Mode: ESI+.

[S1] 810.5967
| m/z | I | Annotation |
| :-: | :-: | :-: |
| 184.0728 | 1000 | C5H15NO4P+ |
| 185.0745 | 89 |  |
| 359.2194 | 17 |  |
| 465.2162 | 19 |  |
| 623.5002 | 22 |  |
| 641.4703 | 29 |  |
| 650.8678 | 18 |  |
| 747.5015 | 23 |  |
| 748.4891 | 18 |  |
| 763.3969 | 25 |  |
| 806.5742 | 53 |  |
| 807.5591 | 37 |  |
| 808.5760 | 49 |  |
| 810.6005 | 581 | precursor |
phosphatidylcholine; PC 38:4; C46H84NO8P; [M+H]+. Sum composition; the individual chains are not resolved. Retention time: 367 s.

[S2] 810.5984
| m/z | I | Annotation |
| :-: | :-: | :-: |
| 184.0731 | 1000 | C5H15NO4P+ |
| 185.0718 | 92 |  |
| 381.0993 | 21 |  |
| 506.3576 | 32 |  |
| 623.5366 | 21 |  |
| 641.4777 | 33 |  |
| 642.4732 | 33 |  |
| 711.4236 | 24 |  |
| 747.4878 | 36 |  |
| 753.5792 | 35 |  |
| 806.5619 | 55 |  |
| 807.5703 | 88 |  |
| 808.5848 | 33 |  |
| 810.5991 | 421 | precursor |
phosphatidylcholine; PC 38:4; C46H84NO8P; [M+H]+. Sum composition; the individual chains are not resolved. Retention time: 362 s.

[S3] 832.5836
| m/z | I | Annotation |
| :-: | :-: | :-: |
| 180.9559 | 53 |  |
| 184.0746 | 1000 |  |
| 339.1960 | 55 | C22H27O3+ |
| 493.0072 | 57 |  |
| 530.9930 | 52 |  |
| 554.3656 | 56 |  |
| 575.5156 | 79 |  |
| 628.5488 | 79 |  |
| 649.5181 | 84 |  |
| 650.5233 | 100 |  |
| 686.4405 | 48 |  |
| 773.5023 | 112 | C43H75NaO8P+ |
| 774.5110 | 164 |  |
| 832.5904 | 290 |  |
Ion formula C46H84NNaO8P+; adduct and structure open. Class: Glycerophospholipids. This ion alone may not settle the call. (p = 0.98). Retention time: 369 s.

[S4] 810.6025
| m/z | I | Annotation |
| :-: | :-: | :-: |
| 184.0730 | 1000 | C5H15NO4P+ |
| 185.0763 | 52 |  |
| 186.0729 | 33 |  |
| 370.1680 | 21 |  |
| 620.5364 | 17 |  |
| 625.5229 | 23 |  |
| 747.5001 | 16 |  |
| 748.5147 | 15 |  |
| 749.5083 | 24 |  |
| 806.5002 | 24 |  |
| 806.5696 | 41 |  |
| 807.5715 | 72 |  |
| 808.5816 | 54 |  |
| 810.6014 | 592 | precursor |
PC 38:4, C46H84NO8P, [M+H]+; phosphatidylcholine by its class-specific fragments. Retention time: 368 s.

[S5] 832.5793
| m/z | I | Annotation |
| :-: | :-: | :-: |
| 115.8918 | 57 |  |
| 146.9816 | 52 | C2H5NaO4P+ |
| 184.0731 | 1000 |  |
| 267.1737 | 52 |  |
| 577.3516 | 52 |  |
| 629.8948 | 57 |  |
| 649.5164 | 146 |  |
| 650.5305 | 137 |  |
| 663.4496 | 57 |  |
| 764.5619 | 62 |  |
| 773.5004 | 52 | C43H75NaO8P+ |
| 774.5162 | 63 |  |
| 830.5655 | 72 |  |
| 832.5865 | 498 | precursor |
Ion formula C46H84NNaO8P+; adduct and structure open. This ion alone may not settle the call. (p = 0.97). Retention time: 369 s.

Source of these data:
Organism or sample type: Homo sapiens
Acquired on: maXis
Project: DrugMetabolism
Keywords: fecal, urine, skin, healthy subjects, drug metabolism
